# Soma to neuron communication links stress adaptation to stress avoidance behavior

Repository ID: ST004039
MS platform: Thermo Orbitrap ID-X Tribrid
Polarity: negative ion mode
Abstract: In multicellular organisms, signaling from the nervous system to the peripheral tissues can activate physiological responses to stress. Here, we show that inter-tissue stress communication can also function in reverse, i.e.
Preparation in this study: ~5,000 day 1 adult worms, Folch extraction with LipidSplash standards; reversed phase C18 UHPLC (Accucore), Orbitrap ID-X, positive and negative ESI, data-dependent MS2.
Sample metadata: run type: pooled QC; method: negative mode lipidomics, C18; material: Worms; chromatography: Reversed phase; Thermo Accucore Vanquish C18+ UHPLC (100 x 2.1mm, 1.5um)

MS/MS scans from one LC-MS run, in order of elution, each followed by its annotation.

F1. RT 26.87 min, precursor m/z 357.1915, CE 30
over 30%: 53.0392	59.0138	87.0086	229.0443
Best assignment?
Composition C18H29O7-; not identified further. (p = 0.92).
Annotated peaks: 87.0086 = C3H3O3-; 59.0138 = C2H3O2-; 53.0392 = C4H5-

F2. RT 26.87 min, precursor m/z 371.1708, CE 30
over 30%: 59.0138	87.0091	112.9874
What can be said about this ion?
Composition C18H27O8-; not identified further. (p = 0.96).
Annotated peaks: 112.9874 = C4HO4-; 87.0091 = C3H3O3-; 59.0138 = C2H3O2-

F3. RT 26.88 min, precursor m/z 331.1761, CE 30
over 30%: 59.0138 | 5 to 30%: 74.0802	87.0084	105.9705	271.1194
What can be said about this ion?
Composition C16H27O7-; not identified further. (p = 0.98).
Annotated peaks: 271.1194 = C13H19O6- (loss of C3H8O); 87.0084 = C3H3O3-; 59.0138 = C2H3O2-

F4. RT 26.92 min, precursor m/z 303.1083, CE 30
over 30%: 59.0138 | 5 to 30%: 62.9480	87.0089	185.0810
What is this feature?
Composition C13H19O8-; not identified further. (p = 0.91).
Annotated peaks: 185.0810 = C9H13O4- (loss of C4H6O4); 87.0089 = C3H3O3-; 59.0138 = C2H3O2-

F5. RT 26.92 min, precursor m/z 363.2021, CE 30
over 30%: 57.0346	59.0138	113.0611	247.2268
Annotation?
Composition C17H31O8-; not identified further. (p = 0.96).
Annotated peaks: 247.2268 = C14H31O3- (loss of C3O5); 113.0611 = C6H9O2-; 59.0138 = C2H3O2-; 57.0346 = C3H5O-

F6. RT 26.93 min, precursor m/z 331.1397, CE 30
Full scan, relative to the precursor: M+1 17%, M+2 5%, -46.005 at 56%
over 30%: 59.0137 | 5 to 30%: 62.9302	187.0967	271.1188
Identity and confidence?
Composition C15H23O8-; not identified further. (p = 0.99).
Annotated peaks: 271.1188 = C13H19O6- (loss of C2H4O2); 187.0967 = C9H15O4- (loss of C6H8O4); 59.0137 = C2H3O2-

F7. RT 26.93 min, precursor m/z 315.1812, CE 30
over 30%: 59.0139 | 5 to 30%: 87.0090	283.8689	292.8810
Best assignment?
Composition C16H27O6-; not identified further. (p = 0.91).
Annotated peaks: 87.0090 = C3H3O3-; 59.0139 = C2H3O2-

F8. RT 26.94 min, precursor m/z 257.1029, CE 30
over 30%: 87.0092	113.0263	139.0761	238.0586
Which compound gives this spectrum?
Composition C12H17O6-; not identified further. (p = 0.91).
Annotated peaks: 139.0761 = C8H11O2- (loss of C4H6O4); 87.0092 = C3H3O3- (loss of C9H14O3)

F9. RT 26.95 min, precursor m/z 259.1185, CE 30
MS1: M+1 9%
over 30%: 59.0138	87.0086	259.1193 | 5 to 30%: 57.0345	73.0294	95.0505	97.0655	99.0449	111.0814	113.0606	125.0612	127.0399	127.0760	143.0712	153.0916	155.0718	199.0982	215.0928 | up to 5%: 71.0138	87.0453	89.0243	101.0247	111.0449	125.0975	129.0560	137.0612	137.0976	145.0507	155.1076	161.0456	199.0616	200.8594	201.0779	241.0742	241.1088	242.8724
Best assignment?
Composition C12H19O6-; not identified further. (p = 1.00).
Annotated peaks: 259.1193 = precursor; 215.0928 = C10H15O5- (loss of C2H4O); 199.0982 = C10H15O4- (loss of C2H4O2); 155.0718 = C8H11O3- (loss of C4H8O3); 153.0916 = C9H13O2- (loss of C3H6O4); 145.0507 = C6H9O4- (loss of C6H10O2); 143.0712 = C7H11O3- (loss of C5H8O3); 137.0612 = C8H9O2- (loss of C4H10O4); 127.0760 = C7H11O2- (loss of C5H8O4); 127.0399 = C6H7O3- (loss of C6H12O3); 125.0612 = C7H9O2- (loss of C5H10O4); 113.0606 = C6H9O2- (loss of C6H10O4); 111.0814 = C7H11O- (loss of C5H8O5); 101.0247 = C4H5O3- (loss of C8H14O3); 99.0449 = C5H7O2- (loss of C7H12O4); 97.0655 = C6H9O- (loss of C6H10O5); 95.0505 = C6H7O- (loss of C6H12O5); 87.0453 = C4H7O2- (loss of C8H12O4); 87.0086 = C3H3O3- (loss of C9H16O3); 73.0294 = C3H5O2- (loss of C9H14O4); 59.0138 = C2H3O2-; 57.0345 = C3H5O-

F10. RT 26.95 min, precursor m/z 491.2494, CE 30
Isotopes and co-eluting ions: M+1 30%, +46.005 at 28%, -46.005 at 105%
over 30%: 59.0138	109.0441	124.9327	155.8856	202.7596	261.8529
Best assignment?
No annotation.

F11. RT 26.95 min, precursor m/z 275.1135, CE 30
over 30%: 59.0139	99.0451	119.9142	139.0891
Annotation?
Composition C12H19O7-; not identified further. (p = 0.90).
Annotated peaks: 99.0451 = C5H7O2- (loss of C7H12O5); 59.0139 = C2H3O2-

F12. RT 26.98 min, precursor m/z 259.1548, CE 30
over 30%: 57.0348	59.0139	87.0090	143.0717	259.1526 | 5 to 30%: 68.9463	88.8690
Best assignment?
Composition C13H23O5-; not identified further. (p = 0.99).
Annotated peaks: 259.1526 = precursor; 143.0717 = C7H11O3- (loss of C6H12O2); 87.0090 = C3H3O3- (loss of C10H20O2); 59.0139 = C2H3O2-; 57.0348 = C3H5O-

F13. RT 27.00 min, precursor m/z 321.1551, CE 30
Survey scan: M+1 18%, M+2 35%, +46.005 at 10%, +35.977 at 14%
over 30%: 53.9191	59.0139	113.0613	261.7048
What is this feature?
Composition C14H25O8-; not identified further. (p = 0.90).
Annotated peaks: 113.0613 = C6H9O2-; 59.0139 = C2H3O2-

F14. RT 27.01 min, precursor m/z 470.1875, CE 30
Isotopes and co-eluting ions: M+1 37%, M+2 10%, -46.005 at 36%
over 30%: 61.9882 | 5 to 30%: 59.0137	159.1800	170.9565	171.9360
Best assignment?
No annotation.

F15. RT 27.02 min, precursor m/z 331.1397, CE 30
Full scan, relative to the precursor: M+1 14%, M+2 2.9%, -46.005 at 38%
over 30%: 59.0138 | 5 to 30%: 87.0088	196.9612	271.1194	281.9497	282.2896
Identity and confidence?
Composition C15H23O8-; not identified further. (p = 0.99).
Annotated peaks: 271.1194 = C13H19O6- (loss of C2H4O2); 87.0088 = C3H3O3-; 59.0138 = C2H3O2-

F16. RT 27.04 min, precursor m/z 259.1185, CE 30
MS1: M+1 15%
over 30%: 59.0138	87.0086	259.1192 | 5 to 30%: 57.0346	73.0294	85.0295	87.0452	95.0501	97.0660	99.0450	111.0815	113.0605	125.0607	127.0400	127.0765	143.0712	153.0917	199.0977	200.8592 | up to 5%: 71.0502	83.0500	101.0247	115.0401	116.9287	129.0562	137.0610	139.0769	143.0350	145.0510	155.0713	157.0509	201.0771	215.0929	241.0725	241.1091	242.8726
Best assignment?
Composition C12H19O6-; not identified further. (p = 1.00).
Annotated peaks: 259.1192 = precursor; 241.1091 = C12H17O5- (loss of H2O); 215.0929 = C10H15O5- (loss of C2H4O); 201.0771 = C9H13O5- (loss of C3H6O); 199.0977 = C10H15O4- (loss of C2H4O2); 155.0713 = C8H11O3- (loss of C4H8O3); 153.0917 = C9H13O2- (loss of C3H6O4); 145.0510 = C6H9O4- (loss of C6H10O2); 143.0712 = C7H11O3- (loss of C5H8O3); 143.0350 = C6H7O4- (loss of C6H12O2); 127.0765 = C7H11O2- (loss of C5H8O4); 127.0400 = C6H7O3- (loss of C6H12O3); 125.0607 = C7H9O2- (loss of C5H10O4); 113.0605 = C6H9O2- (loss of C6H10O4); 111.0815 = C7H11O- (loss of C5H8O5); 99.0450 = C5H7O2- (loss of C7H12O4); 97.0660 = C6H9O- (loss of C6H10O5); 95.0501 = C6H7O- (loss of C6H12O5); 87.0452 = C4H7O2- (loss of C8H12O4); 87.0086 = C3H3O3- (loss of C9H16O3); 85.0295 = C4H5O2- (loss of C8H14O4); 73.0294 = C3H5O2- (loss of C9H14O4); 59.0138 = C2H3O2-; 57.0346 = C3H5O-

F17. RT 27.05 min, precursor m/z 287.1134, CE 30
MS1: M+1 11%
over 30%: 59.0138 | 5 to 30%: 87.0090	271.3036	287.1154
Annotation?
Composition C13H19O7-; not identified further. (p = 0.90).
Annotated peaks: 287.1154 = precursor; 87.0090 = C3H3O3-; 59.0138 = C2H3O2-

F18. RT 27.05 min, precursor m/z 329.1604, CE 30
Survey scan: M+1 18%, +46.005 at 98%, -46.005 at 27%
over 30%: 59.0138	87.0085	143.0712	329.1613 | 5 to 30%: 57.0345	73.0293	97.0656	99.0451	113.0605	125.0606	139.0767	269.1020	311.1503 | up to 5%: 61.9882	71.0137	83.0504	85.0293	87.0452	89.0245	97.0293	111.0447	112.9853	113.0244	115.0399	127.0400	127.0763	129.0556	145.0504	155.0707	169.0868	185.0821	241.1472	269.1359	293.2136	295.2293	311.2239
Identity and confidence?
Composition C16H25O7-; not identified further. (p = 0.98).
Annotated peaks: 329.1613 = precursor; 311.1503 = C16H23O6- (loss of H2O); 269.1020 = C13H17O6- (loss of C3H8O); 143.0712 = C7H11O3- (loss of C9H14O4); 139.0767 = C8H11O2- (loss of C8H14O5); 127.0763 = C7H11O2-; 127.0400 = C6H7O3-; 125.0606 = C7H9O2-; 113.0605 = C6H9O2-; 99.0451 = C5H7O2-; 97.0656 = C6H9O-; 97.0293 = C5H5O2-; 89.0245 = C3H5O3-; 87.0085 = C3H3O3-; 73.0293 = C3H5O2-; 71.0137 = C3H3O2-; 59.0138 = C2H3O2-; 57.0345 = C3H5O-
